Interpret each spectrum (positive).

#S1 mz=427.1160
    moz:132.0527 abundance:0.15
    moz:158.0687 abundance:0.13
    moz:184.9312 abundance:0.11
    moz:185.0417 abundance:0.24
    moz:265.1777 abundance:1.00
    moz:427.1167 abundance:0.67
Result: No confident match or formula. Retention time: 16.3 min.

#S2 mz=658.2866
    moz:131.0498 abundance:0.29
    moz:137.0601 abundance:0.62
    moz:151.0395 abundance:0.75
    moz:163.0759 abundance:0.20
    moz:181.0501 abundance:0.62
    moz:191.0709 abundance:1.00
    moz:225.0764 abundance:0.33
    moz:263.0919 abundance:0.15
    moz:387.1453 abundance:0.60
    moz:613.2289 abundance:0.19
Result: Ion C34H44NO12+, likely [M+NH4]+ of C34H40O12; structure open. Class: Furanoid lignans. (p = 0.98). Retention time: 15.6 min.
Peaks:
- 387.1453 = C21H23O7+
- 263.0919 = C14H15O5+
- 225.0764 = C11H13O5+
- 191.0709 = C11H11O3+
- 181.0501 = C9H9O4+
- 163.0759 = C10H11O2+
- 151.0395 = C8H7O3+
- 137.0601 = C8H9O2+
- 131.0498 = C9H7O+

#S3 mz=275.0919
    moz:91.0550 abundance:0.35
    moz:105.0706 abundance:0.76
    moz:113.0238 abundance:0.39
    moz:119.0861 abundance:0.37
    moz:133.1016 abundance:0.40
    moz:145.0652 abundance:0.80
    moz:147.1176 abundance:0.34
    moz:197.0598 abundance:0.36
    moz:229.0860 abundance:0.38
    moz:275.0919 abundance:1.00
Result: The ion is C15H15O5+. (p = 0.99). Retention time: 16.8 min.
Peaks:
- 275.0919 = precursor
- 197.0598 = C13H9O2+
- 145.0652 = C10H9O+
- 119.0861 = C9H11+
- 113.0238 = C5H5O3+
- 105.0706 = C8H9+
- 91.0550 = C7H7+

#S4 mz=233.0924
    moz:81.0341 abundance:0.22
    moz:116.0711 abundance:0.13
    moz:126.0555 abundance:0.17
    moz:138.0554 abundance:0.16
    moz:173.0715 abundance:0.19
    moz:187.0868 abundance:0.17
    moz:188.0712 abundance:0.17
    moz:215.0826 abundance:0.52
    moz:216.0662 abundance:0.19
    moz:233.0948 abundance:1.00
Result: Not annotated. Retention time: 15.8 min.

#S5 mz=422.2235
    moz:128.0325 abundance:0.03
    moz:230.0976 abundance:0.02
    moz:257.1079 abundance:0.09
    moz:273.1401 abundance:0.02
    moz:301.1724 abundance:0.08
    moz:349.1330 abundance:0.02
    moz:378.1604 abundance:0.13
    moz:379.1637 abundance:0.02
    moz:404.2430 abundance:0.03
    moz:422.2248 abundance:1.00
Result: No confident match or formula. Retention time: 17.5 min.

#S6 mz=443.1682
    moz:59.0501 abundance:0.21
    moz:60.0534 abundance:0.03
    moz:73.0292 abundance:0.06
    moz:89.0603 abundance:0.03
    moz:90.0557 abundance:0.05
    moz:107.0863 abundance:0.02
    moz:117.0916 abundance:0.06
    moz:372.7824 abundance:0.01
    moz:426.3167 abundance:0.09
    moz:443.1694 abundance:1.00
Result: Ion C22H28NaO8+, likely [M+Na]+ of C22H28O8; structure open. Class: Stilbenes. Another ion of the same compound would help confirm this. (p = 0.93). Retention time: 15.7 min.
Peaks:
- 443.1694 = precursor
- 117.0916 = C6H13O2+
- 107.0863 = C8H11+
- 89.0603 = C4H9O2+
- 73.0292 = C3H5O2+
- 59.0501 = C3H7O+

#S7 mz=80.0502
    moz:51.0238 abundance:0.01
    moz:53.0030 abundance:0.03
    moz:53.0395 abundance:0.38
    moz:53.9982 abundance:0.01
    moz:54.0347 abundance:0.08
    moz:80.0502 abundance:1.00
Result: No confident match or formula. Retention time: 16.4 min.

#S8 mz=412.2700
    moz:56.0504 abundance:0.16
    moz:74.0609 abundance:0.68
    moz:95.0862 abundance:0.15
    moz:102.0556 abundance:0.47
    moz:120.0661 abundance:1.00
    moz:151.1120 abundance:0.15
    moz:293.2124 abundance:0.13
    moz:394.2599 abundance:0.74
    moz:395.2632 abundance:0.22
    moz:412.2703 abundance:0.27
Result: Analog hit: FA 18:3 amide of threonine | [M+H]+ | delta +31.9898 | +O2. Ion C22H38NO6+, neutral C22H37NO6. The link is tentative. Retention time: 17.3 min.
Peaks:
- 412.2703 = precursor
- 394.2599 = C22H36NO5+
- 293.2124 = C18H29O3+
- 120.0661 = C4H10NO3+
- 102.0556 = C4H8NO2+
- 95.0862 = C7H11+
- 74.0609 = C3H8NO+
- 56.0504 = C3H6N+

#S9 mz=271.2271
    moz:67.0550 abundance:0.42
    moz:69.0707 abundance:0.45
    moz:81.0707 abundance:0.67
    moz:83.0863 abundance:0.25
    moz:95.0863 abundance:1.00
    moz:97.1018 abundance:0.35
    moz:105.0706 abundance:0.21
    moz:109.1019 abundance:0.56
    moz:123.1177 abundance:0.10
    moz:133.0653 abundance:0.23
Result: The ion is C16H31O3+. (p = 0.99). Retention time: 17.2 min.
Peaks:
- 123.1177 = C9H15+
- 109.1019 = C8H13+
- 105.0706 = C8H9+
- 97.1018 = C7H13+
- 95.0863 = C7H11+
- 83.0863 = C6H11+
- 81.0707 = C6H9+
- 69.0707 = C5H9+
- 67.0550 = C5H7+

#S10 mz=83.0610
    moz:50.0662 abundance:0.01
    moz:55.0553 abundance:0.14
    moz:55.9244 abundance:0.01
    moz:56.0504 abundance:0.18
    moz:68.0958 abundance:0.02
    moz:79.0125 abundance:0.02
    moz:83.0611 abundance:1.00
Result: Unassigned. Retention time: 16.3 min.

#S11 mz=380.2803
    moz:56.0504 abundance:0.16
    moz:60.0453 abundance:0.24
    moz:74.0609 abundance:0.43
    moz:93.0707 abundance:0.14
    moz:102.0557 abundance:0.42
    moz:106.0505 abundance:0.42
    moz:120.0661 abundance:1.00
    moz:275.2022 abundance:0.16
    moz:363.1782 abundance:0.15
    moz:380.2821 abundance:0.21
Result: Level 3: C22H37NO4 | [M+H]+ | FA 18:3 amide of threonine or isomer. Compound class: N-acyl amide. Retention time: 16.6 min.
Peaks:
- 380.2821 = precursor
- 120.0661 = C4H10NO3+
- 102.0557 = C4H8NO2+
- 93.0707 = C7H9+
- 74.0609 = C3H8NO+
- 56.0504 = C3H6N+

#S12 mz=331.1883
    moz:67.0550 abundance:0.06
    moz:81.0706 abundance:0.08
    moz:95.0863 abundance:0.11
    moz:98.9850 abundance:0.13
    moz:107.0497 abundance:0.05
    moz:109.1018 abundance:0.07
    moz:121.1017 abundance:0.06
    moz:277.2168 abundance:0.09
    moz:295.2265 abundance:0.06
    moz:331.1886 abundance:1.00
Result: The ion is C18H28NaO4+. Another ion of the same compound would help confirm this. (p = 0.98). Retention time: 16.3 min.
Peaks:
- 331.1886 = precursor
- 121.1017 = C9H13+
- 109.1018 = C8H13+
- 107.0497 = C7H7O+
- 95.0863 = C7H11+
- 81.0706 = C6H9+
- 67.0550 = C5H7+

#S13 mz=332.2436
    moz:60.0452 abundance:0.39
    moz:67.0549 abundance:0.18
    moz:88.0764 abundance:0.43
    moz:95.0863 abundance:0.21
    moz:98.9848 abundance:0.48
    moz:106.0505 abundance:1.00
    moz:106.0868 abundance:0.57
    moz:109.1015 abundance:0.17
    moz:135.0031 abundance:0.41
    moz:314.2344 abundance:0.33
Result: Ion C17H34NO5+, likely [M+H]+ of C17H33NO5; structure open. (p = 0.95). Retention time: 16.5 min.
Peaks:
- 314.2344 = C17H32NO4+
- 109.1015 = C8H13+
- 106.0868 = C4H12NO2+
- 106.0505 = C3H8NO3+
- 95.0863 = C7H11+
- 88.0764 = C4H10NO+
- 67.0549 = C5H7+
- 60.0452 = C2H6NO+

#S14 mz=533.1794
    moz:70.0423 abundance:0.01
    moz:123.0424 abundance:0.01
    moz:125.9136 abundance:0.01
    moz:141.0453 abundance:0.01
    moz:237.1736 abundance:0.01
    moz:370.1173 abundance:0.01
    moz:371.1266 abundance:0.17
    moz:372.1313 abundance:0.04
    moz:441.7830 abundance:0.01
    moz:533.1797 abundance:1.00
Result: Ion C28H30NaO9+, likely [M+Na]+ of C28H30O9; structure open. Another ion of the same compound would help confirm this. (p = 0.92). Retention time: 17.2 min.
Peaks:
- 533.1797 = precursor
- 371.1266 = C22H20NaO4+
- 123.0424 = C5H8NaO2+

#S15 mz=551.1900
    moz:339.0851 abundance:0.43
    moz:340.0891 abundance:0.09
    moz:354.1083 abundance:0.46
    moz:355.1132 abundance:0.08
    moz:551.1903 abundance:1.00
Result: Ion C28H32NaO10+, likely [M+Na]+ of C28H32O10; structure open. (p = 0.99). Retention time: 16.4 min.
Chance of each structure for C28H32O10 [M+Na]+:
- COc1cc(C(O)C(CO)Oc2c(OC)cc(C=Cc3cc(OC)c(O)c(OC)c3)cc2OC)ccc1O (in silico), p=14%
- COc1ccc2c(c1)C(CO)C(c1cc(OC)c(OC(CO)C(O)c3ccc(O)c(OC)c3)c(OC)c1)O2, p=9%
- not listed, p=77%
Peaks:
- 551.1903 = precursor
- 354.1083 = C18H19NaO6+•
- 339.0851 = C17H16NaO6+

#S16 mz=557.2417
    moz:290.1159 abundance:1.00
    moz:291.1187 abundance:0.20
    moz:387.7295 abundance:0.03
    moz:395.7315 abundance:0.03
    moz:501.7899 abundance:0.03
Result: The ion is C34H34N2NaO4+. Another ion of the same compound would help confirm this. (p = 0.97). Retention time: 15.7 min.
Peaks:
- 290.1159 = C17H17NNaO2+

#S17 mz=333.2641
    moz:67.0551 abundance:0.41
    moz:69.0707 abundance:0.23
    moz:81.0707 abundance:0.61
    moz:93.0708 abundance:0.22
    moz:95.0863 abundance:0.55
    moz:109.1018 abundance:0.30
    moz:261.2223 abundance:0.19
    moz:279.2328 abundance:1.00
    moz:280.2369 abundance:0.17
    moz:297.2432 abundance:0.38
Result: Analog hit: 13,14-dihydro Prostaglandin F1-alpha | CCCCCC(O)CCC1C(O)CC(O)C1CCCCCCC(=O)O | [M+H]+ | delta -26.0157 | -C2H2. So [M+H]+ of C18H36O5. Probably C2H2 fewer; the site is not known. The scaffold is a hypothesis. Retention time: 16.0 min.
Peaks:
- 297.2432 = C18H33O3+
- 279.2328 = C18H31O2+
- 261.2223 = C18H29O+
- 109.1018 = C8H13+
- 95.0863 = C7H11+
- 93.0708 = C7H9+
- 81.0707 = C6H9+
- 69.0707 = C5H9+
- 67.0551 = C5H7+

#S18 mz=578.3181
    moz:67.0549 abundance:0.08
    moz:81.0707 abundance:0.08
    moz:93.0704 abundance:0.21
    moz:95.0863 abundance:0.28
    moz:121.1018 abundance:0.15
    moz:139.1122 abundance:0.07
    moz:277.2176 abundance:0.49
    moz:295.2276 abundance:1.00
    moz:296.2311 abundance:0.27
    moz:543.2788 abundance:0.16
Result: Ion C27H48NO12+, likely [M+NH4]+ of C27H44O12; structure open. (p = 0.93). Retention time: 17.5 min.
Peaks:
- 295.2276 = C18H31O3+
- 277.2176 = C18H29O2+
- 139.1122 = C9H15O+
- 121.1018 = C9H13+
- 95.0863 = C7H11+
- 93.0704 = C7H9+
- 81.0707 = C6H9+
- 67.0549 = C5H7+

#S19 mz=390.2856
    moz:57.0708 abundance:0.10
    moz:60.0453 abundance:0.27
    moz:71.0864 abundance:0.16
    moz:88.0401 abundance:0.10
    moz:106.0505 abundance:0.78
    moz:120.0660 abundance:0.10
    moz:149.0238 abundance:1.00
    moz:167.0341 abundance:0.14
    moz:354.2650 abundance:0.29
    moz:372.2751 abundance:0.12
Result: Ion C20H40NO6+, likely [M+H]+ of C20H39NO6; structure open. (p = 0.95). Retention time: 16.5 min.
Peaks:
- 354.2650 = C20H36NO4+
- 167.0341 = C8H7O4+
- 149.0238 = C8H5O3+
- 120.0660 = C4H10NO3+
- 106.0505 = C3H8NO3+
- 88.0401 = C3H6NO2+
- 71.0864 = C5H11+
- 60.0453 = C2H6NO+
- 57.0708 = C4H9+

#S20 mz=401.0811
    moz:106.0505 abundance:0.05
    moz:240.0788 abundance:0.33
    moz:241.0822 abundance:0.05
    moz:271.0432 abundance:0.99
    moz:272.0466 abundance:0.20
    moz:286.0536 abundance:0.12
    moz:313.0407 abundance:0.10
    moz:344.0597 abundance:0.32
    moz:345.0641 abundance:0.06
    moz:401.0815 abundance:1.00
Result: Not annotated. Retention time: 16.6 min.

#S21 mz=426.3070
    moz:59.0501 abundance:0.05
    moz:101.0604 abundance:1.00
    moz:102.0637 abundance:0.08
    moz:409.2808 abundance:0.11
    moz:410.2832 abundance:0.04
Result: Ion C20H44NO8+, likely [M+NH4]+ of C20H40O8; structure open. Class: Carboxylic acids and derivatives. (p = 0.92). Retention time: 17.6 min.
Chance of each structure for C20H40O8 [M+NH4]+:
- CC(=O)OCC(C)OCC(C)OCC(C)OCC(C)OCC(C)OCC(C)O (in silico), p=11%
- CC(=O)OC(C)COC(C)COC(C)COC(C)COC(C)COC(C)CO (in silico), p=3%
- not listed, p=86%
Peaks:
- 409.2808 = C20H41O8+
- 101.0604 = C5H9O2+
- 59.0501 = C3H7O+

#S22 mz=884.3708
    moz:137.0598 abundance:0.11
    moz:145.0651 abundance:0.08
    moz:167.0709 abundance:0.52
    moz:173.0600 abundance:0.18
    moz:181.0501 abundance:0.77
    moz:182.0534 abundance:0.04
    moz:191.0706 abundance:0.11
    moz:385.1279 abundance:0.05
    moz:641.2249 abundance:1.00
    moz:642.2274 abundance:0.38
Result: Not annotated. Retention time: 15.9 min.

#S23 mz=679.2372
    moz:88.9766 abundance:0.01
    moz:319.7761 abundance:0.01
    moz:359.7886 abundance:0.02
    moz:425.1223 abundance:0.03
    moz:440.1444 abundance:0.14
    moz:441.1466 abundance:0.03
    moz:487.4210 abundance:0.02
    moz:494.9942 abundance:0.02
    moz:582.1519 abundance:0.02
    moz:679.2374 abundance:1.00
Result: Not annotated. Retention time: 16.7 min.

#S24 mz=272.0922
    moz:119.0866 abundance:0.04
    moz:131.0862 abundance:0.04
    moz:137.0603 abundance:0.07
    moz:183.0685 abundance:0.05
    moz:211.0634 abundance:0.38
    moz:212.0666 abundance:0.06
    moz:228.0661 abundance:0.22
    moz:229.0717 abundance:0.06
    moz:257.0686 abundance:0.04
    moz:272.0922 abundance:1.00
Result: Ion C15H14NO4+, likely [M+H]+ of C15H13NO4; structure open. (p = 0.99). Retention time: 16.7 min.
Peaks:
- 272.0922 = precursor
- 257.0686 = C14H11NO4+•
- 228.0661 = C13H10NO3+
- 211.0634 = C13H9NO2+•
- 183.0685 = C12H9NO+•
- 137.0603 = C8H9O2+
- 131.0862 = C10H11+
- 119.0866 = C9H11+

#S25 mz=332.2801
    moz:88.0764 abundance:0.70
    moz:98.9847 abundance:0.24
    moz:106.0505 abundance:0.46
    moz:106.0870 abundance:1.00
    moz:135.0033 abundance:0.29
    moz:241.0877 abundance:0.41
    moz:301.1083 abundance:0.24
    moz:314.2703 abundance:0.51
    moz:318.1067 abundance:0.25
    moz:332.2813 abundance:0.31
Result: The ion is C18H38NO4+. (p = 0.94). Retention time: 16.7 min.
Peaks:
- 332.2813 = precursor
- 314.2703 = C18H36NO3+
- 106.0870 = C4H12NO2+
- 106.0505 = C3H8NO3+
- 88.0764 = C4H10NO+

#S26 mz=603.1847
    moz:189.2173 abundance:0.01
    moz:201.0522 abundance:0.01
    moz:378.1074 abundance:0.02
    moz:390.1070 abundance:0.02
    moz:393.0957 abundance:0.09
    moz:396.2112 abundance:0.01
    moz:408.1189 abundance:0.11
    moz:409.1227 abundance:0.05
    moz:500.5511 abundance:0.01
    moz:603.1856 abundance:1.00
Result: Ion C31H32NaO11+, likely [M+Na]+ of C31H32O11; structure open. Class: 2-arylbenzofuran flavonoids. (p = 0.96). Retention time: 15.6 min.
Chance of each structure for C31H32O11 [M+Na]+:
- COc1cc(C(=O)C(CO)Oc2c(OC)cc(C3Oc4c(OC)cc(C=CC=O)cc4C3CO)cc2OC)ccc1O (in silico), p=16%
- not listed, p=84%
Peaks:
- 603.1856 = precursor
- 408.1189 = C21H21NaO7+•
- 396.2112 = C28H28O2+•
- 393.0957 = C20H18NaO7+

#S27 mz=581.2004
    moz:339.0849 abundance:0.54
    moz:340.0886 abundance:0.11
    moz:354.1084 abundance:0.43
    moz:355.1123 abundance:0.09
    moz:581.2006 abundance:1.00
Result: Ion C29H34NaO11+, likely [M+Na]+ of C29H34O11; structure open. (p = 0.96). Retention time: 16.0 min.
Peaks:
- 581.2006 = precursor
- 354.1084 = C18H19NaO6+•
- 339.0849 = C17H16NaO6+

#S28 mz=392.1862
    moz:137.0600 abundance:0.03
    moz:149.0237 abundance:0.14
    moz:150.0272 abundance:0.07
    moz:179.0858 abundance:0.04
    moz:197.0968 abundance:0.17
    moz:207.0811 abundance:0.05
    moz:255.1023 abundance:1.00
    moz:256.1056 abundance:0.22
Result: Level 4: C24H26NO4+. Retention time: 15.8 min.
Peaks:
- 255.1023 = C16H15O3+
- 207.0811 = C15H11O+
- 197.0968 = C14H13O+
- 179.0858 = C14H11+
- 149.0237 = C8H5O3+

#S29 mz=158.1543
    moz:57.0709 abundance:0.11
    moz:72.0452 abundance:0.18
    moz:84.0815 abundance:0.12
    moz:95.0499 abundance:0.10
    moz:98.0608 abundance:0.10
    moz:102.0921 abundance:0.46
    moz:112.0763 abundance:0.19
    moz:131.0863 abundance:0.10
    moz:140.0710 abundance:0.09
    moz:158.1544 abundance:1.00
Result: The ion is C9H20NO+. (p = 0.97). Retention time: 17.1 min.
Peaks:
- 158.1544 = precursor
- 102.0921 = C5H12NO+
- 84.0815 = C5H10N+
- 72.0452 = C3H6NO+
- 57.0709 = C4H9+

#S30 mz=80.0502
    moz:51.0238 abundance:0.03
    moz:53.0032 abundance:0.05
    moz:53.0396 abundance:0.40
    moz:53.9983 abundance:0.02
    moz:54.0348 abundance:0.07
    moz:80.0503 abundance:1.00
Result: No confident match or formula. Retention time: 15.6 min.

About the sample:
Organism: Cyrtopodium glutiniferum
Acquired on: Q Exactive Plus
Preparation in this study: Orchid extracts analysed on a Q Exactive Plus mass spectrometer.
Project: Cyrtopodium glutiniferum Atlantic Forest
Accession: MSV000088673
